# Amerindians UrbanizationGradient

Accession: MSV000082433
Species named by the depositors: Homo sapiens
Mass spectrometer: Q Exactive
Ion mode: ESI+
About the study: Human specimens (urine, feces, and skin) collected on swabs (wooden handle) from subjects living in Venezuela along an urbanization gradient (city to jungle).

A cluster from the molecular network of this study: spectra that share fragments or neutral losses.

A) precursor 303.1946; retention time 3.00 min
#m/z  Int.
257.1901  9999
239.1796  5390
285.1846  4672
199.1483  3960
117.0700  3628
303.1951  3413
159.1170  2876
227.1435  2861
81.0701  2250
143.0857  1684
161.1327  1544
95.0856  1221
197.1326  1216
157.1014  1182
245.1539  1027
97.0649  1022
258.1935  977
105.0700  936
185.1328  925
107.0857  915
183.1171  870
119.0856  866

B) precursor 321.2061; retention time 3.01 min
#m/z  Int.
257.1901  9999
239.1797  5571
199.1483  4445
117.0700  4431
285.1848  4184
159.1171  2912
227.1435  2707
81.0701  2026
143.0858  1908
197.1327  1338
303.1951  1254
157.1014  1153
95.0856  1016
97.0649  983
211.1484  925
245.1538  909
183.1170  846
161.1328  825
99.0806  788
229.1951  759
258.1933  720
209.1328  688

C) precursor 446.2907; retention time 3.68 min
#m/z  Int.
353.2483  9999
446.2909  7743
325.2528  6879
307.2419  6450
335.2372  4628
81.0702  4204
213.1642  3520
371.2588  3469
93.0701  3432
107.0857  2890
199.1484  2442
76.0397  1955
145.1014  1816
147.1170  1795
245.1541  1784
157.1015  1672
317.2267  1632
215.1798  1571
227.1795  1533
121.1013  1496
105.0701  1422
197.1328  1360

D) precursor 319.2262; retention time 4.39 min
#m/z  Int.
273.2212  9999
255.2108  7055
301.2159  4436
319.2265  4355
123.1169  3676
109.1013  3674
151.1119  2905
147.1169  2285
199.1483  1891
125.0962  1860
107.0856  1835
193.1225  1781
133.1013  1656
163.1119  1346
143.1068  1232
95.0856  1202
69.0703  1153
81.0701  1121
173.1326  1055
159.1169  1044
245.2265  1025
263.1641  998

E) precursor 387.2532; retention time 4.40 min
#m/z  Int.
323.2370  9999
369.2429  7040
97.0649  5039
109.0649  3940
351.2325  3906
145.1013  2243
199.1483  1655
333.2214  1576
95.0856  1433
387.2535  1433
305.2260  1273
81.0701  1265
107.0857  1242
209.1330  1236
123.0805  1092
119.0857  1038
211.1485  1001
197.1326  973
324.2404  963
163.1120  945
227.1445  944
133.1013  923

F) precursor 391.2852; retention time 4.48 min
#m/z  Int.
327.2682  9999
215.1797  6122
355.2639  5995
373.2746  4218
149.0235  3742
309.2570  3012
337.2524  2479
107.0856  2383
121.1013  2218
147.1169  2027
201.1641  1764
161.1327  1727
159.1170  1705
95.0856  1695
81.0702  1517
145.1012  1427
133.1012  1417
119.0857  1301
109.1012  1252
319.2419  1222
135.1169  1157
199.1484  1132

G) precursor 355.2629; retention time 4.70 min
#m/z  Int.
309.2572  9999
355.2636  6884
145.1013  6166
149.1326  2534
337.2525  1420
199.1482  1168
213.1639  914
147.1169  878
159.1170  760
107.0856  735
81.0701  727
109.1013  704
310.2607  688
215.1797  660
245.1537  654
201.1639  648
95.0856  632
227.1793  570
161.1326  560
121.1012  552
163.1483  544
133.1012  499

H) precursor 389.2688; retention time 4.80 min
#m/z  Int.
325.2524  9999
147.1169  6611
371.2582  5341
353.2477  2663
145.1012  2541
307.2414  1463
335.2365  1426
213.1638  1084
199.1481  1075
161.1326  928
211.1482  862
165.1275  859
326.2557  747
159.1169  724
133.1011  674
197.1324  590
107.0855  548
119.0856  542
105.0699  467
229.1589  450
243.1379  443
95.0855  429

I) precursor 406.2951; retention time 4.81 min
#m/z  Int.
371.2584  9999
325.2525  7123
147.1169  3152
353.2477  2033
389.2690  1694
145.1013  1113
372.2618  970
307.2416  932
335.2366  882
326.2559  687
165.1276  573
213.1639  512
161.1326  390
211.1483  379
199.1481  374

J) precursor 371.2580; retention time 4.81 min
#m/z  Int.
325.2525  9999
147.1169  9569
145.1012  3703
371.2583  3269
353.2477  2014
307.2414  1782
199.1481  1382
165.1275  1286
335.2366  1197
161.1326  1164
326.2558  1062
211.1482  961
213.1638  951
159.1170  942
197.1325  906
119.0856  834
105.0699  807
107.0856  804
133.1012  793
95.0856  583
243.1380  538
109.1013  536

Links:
F = H +H2 (2.0164)
H = J +H2O (18.0108)
I = H +H3N (17.0263)
C = H +C2H3NO (57.0219)
H = E +H2 (2.0156)
H = B +C5H8 (68.0627)
J = G +O (15.9951)
J = A +C5H8 (68.0634)
J = D +C4H4 (52.0319)

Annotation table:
F: Putatively 12-Ketolithocholic acid (C24H38O4, [M+H]+): CC(CCC(=O)O)C1CCC2C3CCC4CC(O)CCC4(C)C3CC(=O)C12C
H: Main product ions: 371.2582 C24H35O3+, 325.2524 C23H33O+, 147.1169 C11H15+. Ion formula C24H37O4+; adduct and structure open. Class: Steroids and steroid derivatives. Possibly an in-source product of I.
J: Ion formula C24H35O3+; adduct and structure open. Class: Steroids and steroid derivatives. Co-elutes with I, which gives this ion as a fragment: possibly formed in the source.
I: Ion formula C24H40NO4+; adduct and structure open. Class: Steroids and steroid derivatives.
C: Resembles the [M+H]+ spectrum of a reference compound (CC(CCC(=O)OCCN)C1CCC2C3C(O)CC4CC(O)CCC4(C)C3CC(=O)C12C, m/z 450.3214); the precursor differs by -H4. (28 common, 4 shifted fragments) So [M+H]+ of C26H39NO5. Treat the relationship as a lead only.
E: Ion formula C24H35O4+; adduct and structure open. Class: Steroids and steroid derivatives.
B: Ion formula C19H29O4+; adduct and structure open.
G: Ion formula C24H35O2+; adduct and structure open.
A: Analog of Damsin (C=C1C(=O)OC2C1CCC(C)C1CCC(=O)C12C); mass difference +54.0470, +C4H6. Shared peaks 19, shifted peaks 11. Likely C19H26O3, observed as [M+H]+. The scaffold is a hypothesis.
D: Ion formula C20H31O3+; adduct and structure open. Class: Prenol lipids.
